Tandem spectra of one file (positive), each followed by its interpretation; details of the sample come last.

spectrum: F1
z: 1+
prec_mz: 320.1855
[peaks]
• [302.175,100%] "C18H24NO3+ (loss of H2O)"
• [72.044,48%] "C3H6NO+"
• [284.165,41%] "C18H22NO2+ (loss of 2 H2O)"
• [274.180,24%] "C17H24NO2+ (loss of CH2O2)"
• [154.086,22%] "C8H12NO2+ (loss of C10H14O2)"
• [147.080,12%] "C10H11O+ (loss of C8H15NO3)"
• [183.117,11%] "C14H15+ (loss of C4H11NO4)"
• [256.170,11%] "C17H22NO+ (loss of CH2O2 + H2O)"
• [211.112,9%] "C15H15O+ (loss of C3H11NO3)"
END
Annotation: Ion formula C18H26NO4+; adduct and structure open.

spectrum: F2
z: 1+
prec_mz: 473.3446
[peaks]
• [429.318,100%] "C22H46NaO6+ (loss of C2H4O)"
• [473.345,96%] "C24H50NaO7+ precursor"
• [385.292,67%] "C20H42NaO5+ (loss of C4H8O2)"
• [430.322,24%]
• [386.295,14%]
END
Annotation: Ion C24H50NaO7+, likely [M+Na]+ of C24H50O7; structure open. Class: Organooxygen compounds.
Chance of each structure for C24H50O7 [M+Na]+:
- Hexaethylene glycol monododecyl ether, CCCCCCCCCCCCOCCOCCOCCOCCOCCOCCO, p=45%
- other, p=55%

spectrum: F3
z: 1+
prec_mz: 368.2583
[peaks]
• [368.258,100%] "C24H34NO2+ precursor"
• [178.086,16%] "C10H12NO2+ (loss of C14H22)"
• [190.086,15%] "C11H12NO2+ (loss of C13H22)"
• [81.070,13%] "C6H9+"
• [162.055,11%] "C9H8NO2+"
• [69.070,10%] "C5H9+"
• [232.133,10%] "C14H18NO2+ (loss of C10H16)"
• [150.055,9%] "C8H8NO2+"
• [218.118,7%] "C13H16NO2+ (loss of C11H18)"
• [176.071,6%] "C10H10NO2+ (loss of C14H24)"
• [95.086,5%] "C7H11+"
• [188.071,4%] "C11H10NO2+ (loss of C13H24)"
• [109.101,4%] "C8H13+"
• [118.065,4%] "C8H8N+"
• [300.196,3%] "C19H26NO2+ (loss of C5H8)"
• [244.133,3%] "C15H18NO2+ (loss of C9H16)"
END
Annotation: Ion formula C24H34NO2+; adduct and structure open.
